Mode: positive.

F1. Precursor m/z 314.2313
strong (>30%): 85.028 [C4H5O2+] 314.232 [precursor]
medium (5-30%): 60.081 [C3H10N+] 153.127 [C10H17O+] 255.159 [C14H23O4+]
weak (<5%): 69.070 [C5H9+] 135.116 [C10H15+] 157.049 [C7H9O4+]
[M+H]+ of CAR 10:1, C17H31NO4 (rule-based lipid annotation). Observed at 4.5 min.

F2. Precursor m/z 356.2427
strong (>30%): 85.028 [C4H5O2+] 135.117 [C10H15+] 153.127 [C10H17O+] 356.243 [precursor]
medium (5-30%): 57.070 [C4H9+] 60.081 [C3H10N+] 67.054 [C5H7+] 69.070 [C5H9+] 79.054 [C6H7+] 81.070 [C6H9+] 83.049 [C5H7O+] 85.065 [C5H9O+] 93.070 [C7H9+] 107.085 [C8H11+] 119.085 [C9H11+] 144.102 [C7H14NO2+] 159.117 [C12H15+] 232.118 [C10H18NO5+]
Fragments are those of a acylcarnitine. Mass fits CAR 12:2;O, C19H33NO5, as [M+H]+. Observed at 4.5 min.

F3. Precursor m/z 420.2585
strong (>30%): 81.070 [C6H9+] 95.085 [C7H11+] 141.091 [C8H13O2+] 145.101 [C11H13+] 147.117 [C11H15+] 163.112 [C11H15O+] 187.148 [C14H19+] 205.159 [C14H21O+] 223.169 [C14H23O2+]
medium (5-30%): 84.081 85.065 [C5H9O+] 93.070 [C7H9+] 105.070 [C8H9+] 107.085 [C8H11+] 119.085 [C9H11+] 121.101 [C9H13+] 139.112 [C9H15O+] 283.190 [C16H27O4+]
Ion C20H38NO8+, likely [M+NH4]+ of C20H34O8; structure open. Class: Carboxylic acids and derivatives. Observed at 4.5 min.

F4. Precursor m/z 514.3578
strong (>30%): 59.050 [C3H7O+] 131.070 [C6H11O3+]
medium (5-30%): 73.029 [C3H5O2+] 87.044 [C4H7O2+] 89.060 [C4H9O2+] 103.075 [C5H11O2+] 117.091 [C6H13O2+] 133.086 171.138 [C10H19O2+] 447.346
weak (<5%): 67.055 81.070 109.101 [C8H13+] 115.075 [C6H11O2+] 175.133 [C9H19O3+] 177.112 [C8H17O4+] 189.112
Ion C24H52NO10+, likely [M+NH4]+ of C24H48O10; structure open. Observed at 4.5 min.
Ranked candidates for C24H48O10 [M+NH4]+: CC(O)COC(C)COC(C)COC(C)C(=O)OC(C)COC(C)COC(C)COC(C)CO, p=0.06 | CC(O)COC(C)COC(C)COC(C)COC(C)COC(C)COC(C)COC(C)C(=O)O (in silico), p=0.05 | CC(O)COC(C)COC(C)COC(C)COC(C)COC(C)COC(C)COCCC(=O)O, p=0.04 | other, p=0.85

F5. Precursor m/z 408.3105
strong (>30%): 319.242 [C24H31+] 337.252 [C24H33O+] 354.279 [C24H36NO+]
medium (5-30%): 81.070 95.085 [C7H11+] 100.076 [C5H10NO+] 107.085 [C8H11+] 133.101 159.117 [C12H15+] 199.148 [C15H19+] 209.133 [C16H17+] 213.164 [C16H21+] 225.164 227.143 227.179 338.255 355.285 372.291 [C24H38NO2+]
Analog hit: a known compound | CC(CCC(=O)OCCN)C1CCC2C3C(O)CC4CC(O)CCC4(C)C3CC(O)C12C | [M+H]+ | delta -44.0262 | -C2H4O. That gives C24H41NO4 ([M+H]+). The scaffold is a hypothesis. Observed at 4.5 min.

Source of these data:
Source: Homo sapiens
Instrument: Q Exactive
Study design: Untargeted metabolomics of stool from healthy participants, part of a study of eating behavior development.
This injection: material: stool; clinical group: healthy; extract: ethanol-water (9:1); method: C18 RP-UHPLC, Q Exactive, positive mode
Data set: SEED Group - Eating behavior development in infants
Tags: Metabolomics
Repository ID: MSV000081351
